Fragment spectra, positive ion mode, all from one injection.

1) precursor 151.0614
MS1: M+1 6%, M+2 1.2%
m/z: 55.0295; Int: 5 [C2H3N2+ (loss of C4H4N2O)] / m/z: 67.0292; Int: 2 [C3H3N2+ (loss of C3H4N2O)] / m/z: 69.0449; Int: 3 [C3H5N2+ (loss of C3H2N2O)] / m/z: 79.0291; Int: 2 [C4H3N2+ (loss of C2H4N2O)] / m/z: 81.0448; Int: 3 [C4H5N2+ (loss of C2H2N2O)] / m/z: 82.0403; Int: 3 [C3H4N3+ (loss of C3H3NO)]
m/z: 94.0402; Int: 4 [C4H4N3+ (loss of C2H3NO)] / m/z: 96.0556; Int: 2 [C4H6N3+ (loss of C2HNO)] / m/z: 106.0403; Int: 5 [C5H4N3+ (loss of CH3NO)] / m/z: 108.0556; Int: 3 [C5H6N3+ (loss of HNCO)] / m/z: 110.0350; Int: 10 [C4H4N3O+ (loss of C2H3N)] / m/z: 124.0507; Int: 4 [C5H6N3O+ (loss of HCN)]
m/z: 133.0510; Int: 8 [C6H5N4+ (loss of H2O)] / m/z: 151.0616; Int: 100 [C6H7N4O+ (precursor)]
Interpretation: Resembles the [M+H]+ spectrum of Hypoxanthine (O=c1[nH]cnc2[nH]cnc12, m/z 137.0458); the precursor differs by +CH2. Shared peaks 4, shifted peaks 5. So [M+H]+ of C6H6N4O. The scaffold is a hypothesis. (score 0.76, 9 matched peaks). RT = 1894 s Collision energy 53.

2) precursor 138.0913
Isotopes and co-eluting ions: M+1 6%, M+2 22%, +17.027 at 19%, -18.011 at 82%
m/z: 93.0704; Int: 32 [C7H9+ (loss of CH3NO)] / m/z: 121.0651; Int: 100 [C8H9O+ (loss of NH3)] / m/z: 138.0920; Int: 74 [C8H12NO+ (precursor)]
Interpretation: Ion formula C8H12NO+; adduct and structure open. (p = 1.00). RT = 1895 s Collision energy 53.

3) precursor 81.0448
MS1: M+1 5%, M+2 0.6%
m/z: 53.9979; Int: 56 / m/z: 54.0342; Int: 100 [C3H4N+ (loss of HCN)] / m/z: 67.0293; Int: 3 / m/z: 81.0449; Int: 60 [C4H5N2+ (precursor)]
Interpretation: Likely formula C4H4N2 ([M+H]+, ion C4H5N2+). (p = 0.90). RT = 1897 s Collision energy 53.
Chance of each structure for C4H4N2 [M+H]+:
  Pyrimidine, c1cncnc1, p=30%
  Pyrazine, c1cnccn1, p=17%
  Succinonitrile, N#CCCC#N, p=9%
  Pyridazine, c1ccnnc1, p=8%
  cyclobut-3-ene-1,2-diimine, N=c1ccc1=N, p=6%
  other, p=30%

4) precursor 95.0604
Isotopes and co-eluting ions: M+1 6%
m/z: 54.0343; Int: 100 [C3H4N+ (loss of C2H3N)] / m/z: 55.0421; Int: 3
Interpretation: Ion formula C5H7N2+; adduct and structure open. (p = 1.00). RT = 1901 s Collision energy 53.

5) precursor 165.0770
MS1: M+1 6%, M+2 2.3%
m/z: 54.0342; Int: 3 [C3H4N+ (loss of C4H5N3O)] / m/z: 55.0294; Int: 3 [C2H3N2+ (loss of C5H6N2O)] / m/z: 59.0680; Int: 4 / m/z: 69.0447; Int: 6 [C3H5N2+ (loss of C4H4N2O)] / m/z: 77.0912; Int: 8 / m/z: 81.0447; Int: 6 [C4H5N2+ (loss of C3H4N2O)]
m/z: 82.9448; Int: 2 / m/z: 96.0557; Int: 3 [C4H6N3+ (loss of C3H3NO)] / m/z: 108.0556; Int: 8 [C5H6N3+ (loss of C2H3NO)] / m/z: 120.0812; Int: 2 / m/z: 124.0507; Int: 11 [C5H6N3O+ (loss of C2H3N)] / m/z: 124.1001; Int: 2
m/z: 126.0660; Int: 3 [C5H8N3O+ (loss of C2HN)] / m/z: 165.0772; Int: 100 [C7H9N4O+ (precursor)]
Interpretation: Ion formula C7H9N4O+; adduct and structure open. (p = 0.97). RT = 1901 s Collision energy 53.

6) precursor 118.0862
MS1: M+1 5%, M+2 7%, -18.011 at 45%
m/z: 52.0186; Int: 100 [C3H2N+ (loss of C2H10O2)] / m/z: 56.0497; Int: 45 [C3H6N+ (loss of C2H6O2)] / m/z: 62.0504; Int: 18 / m/z: 74.0600; Int: 56 [C3H8NO+ (loss of C2H4O)] / m/z: 79.0289; Int: 54 / m/z: 92.0004; Int: 54
m/z: 103.0545; Int: 20
Interpretation: Ion formula C5H12NO2+; adduct and structure open. (p = 0.99). RT = 1901 s Collision energy 53.

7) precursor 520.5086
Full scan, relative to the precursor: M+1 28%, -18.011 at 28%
m/z: 55.0546; Int: 27 [C4H7+] / m/z: 67.0545; Int: 24 [C5H7+] / m/z: 82.0653; Int: 16 [C5H8N+] / m/z: 91.0542; Int: 14 [C7H7+] / m/z: 91.9998; Int: 27 / m/z: 92.0056; Int: 29
m/z: 95.0860; Int: 15 [C7H11+] / m/z: 152.9888; Int: 15 / m/z: 185.8042; Int: 14 / m/z: 195.1332; Int: 14 / m/z: 226.0081; Int: 15 / m/z: 264.2692; Int: 21 [C18H34N+]
m/z: 348.3940; Int: 13 / m/z: 520.5093; Int: 100 [C34H66NO2+ (precursor)]
Interpretation: Cer 18:1;O2/16:0, C34H67NO3, [M+H-H2O]+; ceramide by its class-specific fragments. Double-bond positions are not determined. RT = 1901 s Collision energy 53.

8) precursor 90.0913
m/z: 57.0576; Int: 2 / m/z: 70.0653; Int: 11 / m/z: 72.0809; Int: 100 [C4H10N+ (loss of H2O)] / m/z: 90.0915; Int: 57 [C4H12NO+ (precursor)]
Interpretation: Ion formula C4H12NO+; adduct and structure open. Likely class: Organonitrogen compounds. May be an in-source fragment. (p = 1.00). RT = 1904 s Collision energy 53.

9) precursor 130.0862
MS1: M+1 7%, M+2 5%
m/z: 57.0702; Int: 6 [C4H9+ (loss of C2H3NO2)] / m/z: 70.0288; Int: 4 / m/z: 71.0129; Int: 76 [C3H3O2+ (loss of C3H9N)] / m/z: 74.0964; Int: 5 [C4H12N+ (loss of C2O2)] / m/z: 84.0810; Int: 7 [C5H10N+ (loss of CH2O2)] / m/z: 85.0398; Int: 8
m/z: 88.0394; Int: 100 [C3H6NO2+ (loss of C3H6)] / m/z: 92.0045; Int: 3 / m/z: 130.0866; Int: 2 [C6H12NO2+ (precursor)]
Interpretation: Likely formula C6H11NO2 ([M+H]+, ion C6H12NO2+). (p = 0.95). RT = 1904 s Collision energy 53.
Chance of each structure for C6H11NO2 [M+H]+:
  CC(C)NC(=O)C=CO (in silico), p=9%
  3-propoxyprop-2-enamide, CCCOC=CC(N)=O, p=3%
  3-hydroxy-N-propylprop-2-enamide, CCCNC(=O)C=CO, p=3%
  other, p=85%

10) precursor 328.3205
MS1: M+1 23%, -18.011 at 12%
m/z: 56.0499; Int: 7 [C3H6N+] / m/z: 57.0576; Int: 5 / m/z: 57.0703; Int: 12 [C4H9+] / m/z: 70.0653; Int: 16 [C4H8N+] / m/z: 71.0856; Int: 8 [C5H11+] / m/z: 72.0809; Int: 100 [C4H10N+]
m/z: 90.0915; Int: 21 [C4H12NO+] / m/z: 283.2631; Int: 26 [C18H35O2+ (loss of C2H7N)] / m/z: 328.3207; Int: 99 [C20H42NO2+ (precursor)]
Interpretation: Likely formula C20H41NO2 ([M+H]+, ion C20H42NO2+). (p = 0.98). RT = 1904 s Collision energy 53.
Chance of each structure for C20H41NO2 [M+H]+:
  2-(dimethylamino)ethyl hexadecanoate, CCCCCCCCCCCCCCCC(=O)OCCN(C)C, p=16%
  1-(dimethylamino)ethyl hexadecanoate, CCCCCCCCCCCCCCCC(=O)OC(C)N(C)C, p=9%
  other, p=75%

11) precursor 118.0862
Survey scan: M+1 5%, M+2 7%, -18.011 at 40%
m/z: 52.0185; Int: 81 [C3H2N+ (loss of C2H10O2)] / m/z: 56.0497; Int: 40 [C3H6N+ (loss of C2H6O2)] / m/z: 74.0601; Int: 100 [C3H8NO+ (loss of C2H4O)] / m/z: 79.0291; Int: 65 / m/z: 92.0028; Int: 21 / m/z: 102.0549; Int: 28 [C4H8NO2+ (loss of CH4)]
m/z: 103.0541; Int: 41
Interpretation: Ion formula C5H12NO2+; adduct and structure open. (p = 0.99). RT = 1905 s Collision energy 53.

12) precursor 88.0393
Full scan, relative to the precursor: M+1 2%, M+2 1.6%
m/z: 70.0290; Int: 3 / m/z: 70.0653; Int: 19 / m/z: 71.0129; Int: 100 [C3H3O2+ (loss of NH3)] / m/z: 88.0394; Int: 24 [C3H6NO2+ (precursor)]
Interpretation: Ion formula C3H6NO2+; adduct and structure open. (p = 1.00). RT = 1910 s Collision energy 53.

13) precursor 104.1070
m/z: 58.0655; Int: 100 [C3H8N+ (loss of C2H6O)] / m/z: 60.0812; Int: 16 [C3H10N+ (loss of C2H4O)] / m/z: 86.0602; Int: 4 / m/z: 87.0443; Int: 6 / m/z: 92.0010; Int: 2 / m/z: 104.1071; Int: 52 [C5H14NO+ (precursor)]
Interpretation: Ion formula C5H14NO+; adduct and structure open. Likely class: Organonitrogen compounds. (p = 1.00). RT = 1911 s Collision energy 53.

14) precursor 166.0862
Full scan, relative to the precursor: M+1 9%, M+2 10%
m/z: 79.0545; Int: 4 [C6H7+ (*c1ccccc1)] / m/z: 91.0544; Int: 6 [C7H7+ benzyl/tropylium] / m/z: 93.0700; Int: 5 [C7H9+ (*Cc1ccccc1)] / m/z: 95.0494; Int: 9 [C6H7O+ (loss of C3H5NO)] / m/z: 103.0544; Int: 36 [C8H7+ (loss of CH5NO2)] / m/z: 112.1521; Int: 3
m/z: 120.0809; Int: 100 [C8H10N+ phenylalanine immonium] / m/z: 131.0489; Int: 3 / m/z: 144.0135; Int: 2 / m/z: 166.0827; Int: 7
Interpretation: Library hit: Phenylalanine; C9H11NO2; [M+H]+; NC(Cc1ccccc1)C(=O)O. Compound class: Organic acids and derivatives / Carboxylic acids and derivatives. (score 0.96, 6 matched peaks). RT = 1913 s Collision energy 53.

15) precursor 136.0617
m/z: 64.9146; Int: 4 / m/z: 66.0402; Int: 5 / m/z: 92.0244; Int: 10 [C4H2N3+ (loss of CH4N2)] / m/z: 119.0354; Int: 23 [C5H3N4+ (loss of NH3)] / m/z: 136.0619; Int: 100 [C5H6N5+ (precursor)]
Interpretation: Ion formula C5H6N5+; adduct and structure open. Likely class: Imidazopyrimidines. (p = 1.00). RT = 1914 s Collision energy 53.

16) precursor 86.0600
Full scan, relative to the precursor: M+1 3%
m/z: 52.9468; Int: 3 / m/z: 58.0655; Int: 29 [C3H8N+ (loss of CO)] / m/z: 69.0697; Int: 4 / m/z: 86.0601; Int: 100 [C4H8NO+ (precursor)]
Interpretation: Ion formula C4H8NO+; adduct and structure open. (p = 0.98). RT = 1914 s Collision energy 53.
Chance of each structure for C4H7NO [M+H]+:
  1,3-dimethylaziridin-2-one, CC1C(=O)N1C, p=12%
  3-ethylaziridin-2-one, CCC1NC1=O, p=5%
  3,3-dimethylaziridin-2-one, CC1(C)NC1=O, p=3%
  other, p=80%

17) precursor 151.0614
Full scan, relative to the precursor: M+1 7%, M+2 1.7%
m/z: 55.0295; Int: 5 [C2H3N2+ (loss of C4H4N2O)] / m/z: 67.0291; Int: 2 [C3H3N2+ (loss of C3H4N2O)] / m/z: 69.0448; Int: 3 [C3H5N2+ (loss of C3H2N2O)] / m/z: 79.0291; Int: 2 [C4H3N2+ (loss of C2H4N2O)] / m/z: 81.0449; Int: 3 [C4H5N2+ (loss of C2H2N2O)] / m/z: 82.0399; Int: 4 [C3H4N3+ (loss of C3H3NO)]
m/z: 94.0401; Int: 3 [C4H4N3+ (loss of C2H3NO)] / m/z: 96.0555; Int: 2 [C4H6N3+ (loss of C2HNO)] / m/z: 106.0404; Int: 4 [C5H4N3+ (loss of CH3NO)] / m/z: 108.0557; Int: 3 [C5H6N3+ (loss of HNCO)] / m/z: 110.0352; Int: 9 [C4H4N3O+ (loss of C2H3N)] / m/z: 124.0506; Int: 4 [C5H6N3O+ (loss of HCN)]
m/z: 133.0510; Int: 8 [C6H5N4+ (loss of H2O)] / m/z: 151.0616; Int: 100 [C6H7N4O+ (precursor)]
Interpretation: Ion formula C6H7N4O+; adduct and structure open. Likely class: Imidazopyrimidines. (p = 1.00). RT = 1917 s Collision energy 53.

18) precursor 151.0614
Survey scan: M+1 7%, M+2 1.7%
m/z: 56.0498; Int: 15 [C3H6N+ (loss of C3HN3O)] / m/z: 68.0495; Int: 18 [C4H6N+ (loss of C2HN3O)] / m/z: 92.0016; Int: 38 [C4N2O+•] / m/z: 95.0605; Int: 100 [C5H7N2+ (loss of CN2O)]
Interpretation: Ion formula C6H7N4O+; adduct and structure open. (p = 0.95). RT = 1917 s Collision energy 53.

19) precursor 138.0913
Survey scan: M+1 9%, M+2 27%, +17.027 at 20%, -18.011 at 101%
m/z: 65.0388; Int: 20 [C5H5+ (loss of C3H7NO)] / m/z: 92.0037; Int: 36 / m/z: 97.0403; Int: 23 / m/z: 121.0650; Int: 100 [C8H9O+ (loss of NH3)] / m/z: 138.0914; Int: 63 [C8H12NO+ (precursor)]
Interpretation: Ion formula C8H12NO+; adduct and structure open. (p = 1.00). RT = 1917 s Collision energy 53.

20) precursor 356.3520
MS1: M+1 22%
m/z: 57.0702; Int: 10 [C4H9+] / m/z: 70.0655; Int: 12 [C4H8N+] / m/z: 72.0810; Int: 72 [C4H10N+] / m/z: 90.0916; Int: 16 [C4H12NO+] / m/z: 92.0032; Int: 29 / m/z: 108.0060; Int: 8
m/z: 119.0856; Int: 7 [C9H11+] / m/z: 311.2954; Int: 21 [C20H39O2+ (loss of C2H7N)] / m/z: 356.3519; Int: 100 [C22H46NO2+ (precursor)]
Interpretation: Likely formula C22H45NO2 ([M+H]+, ion C22H46NO2+). Likely class: Fatty Acyls. (p = 0.97). RT = 1920 s Collision energy 53.
Chance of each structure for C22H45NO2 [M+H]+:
  2-(dimethylamino)ethyl octadecanoate, CCCCCCCCCCCCCCCCCC(=O)OCCN(C)C, p=28%
  1-(dimethylamino)ethyl octadecanoate, CCCCCCCCCCCCCCCCCC(=O)OC(C)N(C)C, p=4%
  other, p=68%

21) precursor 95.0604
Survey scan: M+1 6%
m/z: 54.0343; Int: 100 [C3H4N+ (loss of C2H3N)] / m/z: 55.0421; Int: 2
Interpretation: Ion formula C5H7N2+; adduct and structure open. (p = 1.00). RT = 1923 s Collision energy 53.

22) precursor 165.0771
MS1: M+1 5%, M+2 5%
m/z: 54.0343; Int: 3 [C3H4N+ (loss of C4H5N3O)] / m/z: 55.0295; Int: 2 [C2H3N2+ (loss of C5H6N2O)] / m/z: 69.0449; Int: 6 [C3H5N2+ (loss of C4H4N2O)] / m/z: 77.0914; Int: 8 / m/z: 81.0448; Int: 7 [C4H5N2+ (loss of C3H4N2O)] / m/z: 82.9449; Int: 3
m/z: 96.0556; Int: 2 [C4H6N3+ (loss of C3H3NO)] / m/z: 108.0559; Int: 9 [C5H6N3+ (loss of C2H3NO)] / m/z: 124.0509; Int: 10 [C5H6N3O+ (loss of C2H3N)] / m/z: 124.0994; Int: 2 / m/z: 126.0664; Int: 3 [C5H8N3O+ (loss of C2HN)] / m/z: 134.0630; Int: 2
m/z: 142.0621; Int: 2 / m/z: 165.0773; Int: 100 [C7H9N4O+ (precursor)]
Interpretation: Ion formula C7H9N4O+; adduct and structure open. Likely class: Imidazopyrimidines. (p = 1.00). RT = 1923 s Collision energy 53.

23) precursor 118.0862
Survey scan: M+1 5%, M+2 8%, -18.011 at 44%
m/z: 52.0187; Int: 100 [C3H2N+ (loss of C2H10O2)] / m/z: 56.0500; Int: 78 [C3H6N+ (loss of C2H6O2)] / m/z: 58.0656; Int: 34 [C3H8N+ (loss of C2H4O2)] / m/z: 74.0603; Int: 80 [C3H8NO+ (loss of C2H4O)] / m/z: 79.0292; Int: 52 / m/z: 92.0008; Int: 59
m/z: 103.0544; Int: 24
Interpretation: Ion formula C5H12NO2+; adduct and structure open. (p = 0.99). RT = 1924 s Collision energy 53.

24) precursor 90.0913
m/z: 56.0499; Int: 2 / m/z: 57.0577; Int: 2 / m/z: 70.0653; Int: 11 / m/z: 72.0809; Int: 100 [C4H10N+ (loss of H2O)] / m/z: 90.0915; Int: 56 [C4H12NO+ (precursor)]
Interpretation: Ion formula C4H12NO+; adduct and structure open. May be an in-source fragment. (p = 1.00). RT = 1926 s Collision energy 53.

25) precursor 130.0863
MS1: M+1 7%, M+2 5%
m/z: 57.0703; Int: 6 [C4H9+ (loss of C2H3NO2)] / m/z: 70.0288; Int: 5 [C3H4NO+ (loss of C3H8O)] / m/z: 71.0129; Int: 82 [C3H3O2+ (loss of C3H9N)] / m/z: 74.0965; Int: 6 [C4H12N+ (loss of C2O2)] / m/z: 84.0807; Int: 7 [C5H10N+ (loss of CH2O2)] / m/z: 85.0399; Int: 7
m/z: 88.0394; Int: 100 [C3H6NO2+ (loss of C3H6)] / m/z: 92.0039; Int: 3
Interpretation: Likely formula C6H11NO2 ([M+H]+, ion C6H12NO2+). (p = 0.95). RT = 1926 s Collision energy 53.
Chance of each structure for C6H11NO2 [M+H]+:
  CC(C)NC(=O)C=CO (in silico), p=9%
  3-propoxyprop-2-enamide, CCCOC=CC(N)=O, p=3%
  3-hydroxy-N-propylprop-2-enamide, CCCNC(=O)C=CO, p=3%
  other, p=85%

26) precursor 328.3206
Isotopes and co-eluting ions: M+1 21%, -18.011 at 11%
m/z: 57.0702; Int: 11 [C4H9+] / m/z: 70.0653; Int: 13 [C4H8N+] / m/z: 71.0856; Int: 7 [C5H11+] / m/z: 72.0809; Int: 89 [C4H10N+] / m/z: 90.0914; Int: 18 [C4H12NO+] / m/z: 215.8871; Int: 6
m/z: 283.2635; Int: 21 [C18H35O2+ (loss of C2H7N)] / m/z: 309.3058; Int: 5 / m/z: 316.1588; Int: 5 / m/z: 328.3210; Int: 100 [C20H42NO2+ (precursor)]
Interpretation: Likely formula C20H41NO2 ([M+H]+, ion C20H42NO2+). Likely class: Fatty Acyls. (p = 0.97). RT = 1926 s Collision energy 53.
Chance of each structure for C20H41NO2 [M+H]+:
  2-(dimethylamino)ethyl hexadecanoate, CCCCCCCCCCCCCCCC(=O)OCCN(C)C, p=16%
  1-(dimethylamino)ethyl hexadecanoate, CCCCCCCCCCCCCCCC(=O)OC(C)N(C)C, p=9%
  other, p=75%

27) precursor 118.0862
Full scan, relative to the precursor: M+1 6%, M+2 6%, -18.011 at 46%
m/z: 52.0186; Int: 100 [C3H2N+ (loss of C2H10O2)] / m/z: 56.0500; Int: 43 [C3H6N+ (loss of C2H6O2)] / m/z: 74.0602; Int: 49 [C3H8NO+ (loss of C2H4O)] / m/z: 79.0292; Int: 35 / m/z: 84.9694; Int: 14 / m/z: 102.0554; Int: 18 [C4H8NO2+ (loss of CH4)]
m/z: 103.0546; Int: 28
Interpretation: Ion formula C5H12NO2+; adduct and structure open. (p = 0.99). RT = 1927 s Collision energy 53.

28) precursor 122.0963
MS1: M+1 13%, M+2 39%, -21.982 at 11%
m/z: 64.9343; Int: 5 / m/z: 66.0653; Int: 6 / m/z: 75.0758; Int: 60 / m/z: 79.0545; Int: 21 [C6H7+ (loss of C2H5N)] / m/z: 95.0498; Int: 11 / m/z: 103.0549; Int: 7
m/z: 105.0700; Int: 100 [C8H9+ (loss of NH3)] / m/z: 122.0965; Int: 95 [C8H12N+ (precursor)]
Interpretation: Ion formula C8H12N+; adduct and structure open. (p = 1.00). RT = 1930 s Collision energy 53.

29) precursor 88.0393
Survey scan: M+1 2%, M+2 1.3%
m/z: 70.0290; Int: 5 [C3H4NO+ (loss of H2O)] / m/z: 70.0653; Int: 25 / m/z: 71.0129; Int: 100 [C3H3O2+ (loss of NH3)] / m/z: 88.0393; Int: 29 [C3H6NO2+ (precursor)]
Interpretation: Ion formula C3H6NO2+; adduct and structure open. (p = 1.00). RT = 1933 s Collision energy 53.

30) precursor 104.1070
m/z: 58.0655; Int: 100 [C3H8N+ (loss of C2H6O)] / m/z: 60.0811; Int: 10 [C3H10N+ (loss of C2H4O)] / m/z: 86.0603; Int: 3 / m/z: 86.0963; Int: 3 / m/z: 87.0442; Int: 5 / m/z: 92.0040; Int: 2
m/z: 104.1071; Int: 36 [C5H14NO+ (precursor)]
Interpretation: Ion formula C5H14NO+; adduct and structure open. Likely class: Organonitrogen compounds. (p = 1.00). RT = 1934 s Collision energy 53.

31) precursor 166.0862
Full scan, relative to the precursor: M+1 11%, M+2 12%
m/z: 79.0539; Int: 3 [C6H7+ (*c1ccccc1)] / m/z: 91.0541; Int: 6 [C7H7+ benzyl/tropylium] / m/z: 95.0493; Int: 10 [C6H7O+ (loss of C3H5NO)] / m/z: 103.0543; Int: 35 [C8H7+ (loss of CH5NO2)] / m/z: 105.0447; Int: 3 / m/z: 120.0809; Int: 100 [C8H10N+ phenylalanine immonium]
m/z: 124.1298; Int: 3 / m/z: 166.0831; Int: 6
Interpretation: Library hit: Phenylalanine; C9H11NO2; [M+H]+; C(N)(Cc1ccccc1)C(=O)O. (Carboxylic acids and derivatives). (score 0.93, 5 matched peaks). RT = 1936 s Collision energy 53.

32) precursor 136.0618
m/z: 91.0539; Int: 5 / m/z: 92.0239; Int: 8 [C4H2N3+ (loss of CH4N2)] / m/z: 119.0356; Int: 22 [C5H3N4+ (loss of NH3)] / m/z: 136.0620; Int: 100 [C5H6N5+ (precursor)]
Interpretation: Ion formula C5H6N5+; adduct and structure open. (p = 1.00). RT = 1936 s Collision energy 53.

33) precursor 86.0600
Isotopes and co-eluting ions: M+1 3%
m/z: 58.0655; Int: 29 [C3H8N+ (loss of CO)] / m/z: 64.8904; Int: 5 / m/z: 69.0698; Int: 4 / m/z: 86.0601; Int: 100 [C4H8NO+ (precursor)]
Interpretation: Ion formula C4H8NO+; adduct and structure open. (p = 0.93). RT = 1936 s Collision energy 53.
Chance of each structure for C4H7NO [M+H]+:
  1,3-dimethylaziridin-2-one, CC1C(=O)N1C, p=24%
  3-ethylaziridin-2-one, CCC1NC1=O, p=5%
  other, p=71%

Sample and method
Species: Mus musculus
Mass spectrometer: Thermo Q Exactive Orbitrap
Material: duodenum intestinal content
Time: 4 h after injection
Treatment: vehicle (saline)
Sample: treatment group: Vehicle; chromatography: HILIC; Merck SeQuant ZIC-HILIC (150 x 2.1 mm, 5 µm)
Title: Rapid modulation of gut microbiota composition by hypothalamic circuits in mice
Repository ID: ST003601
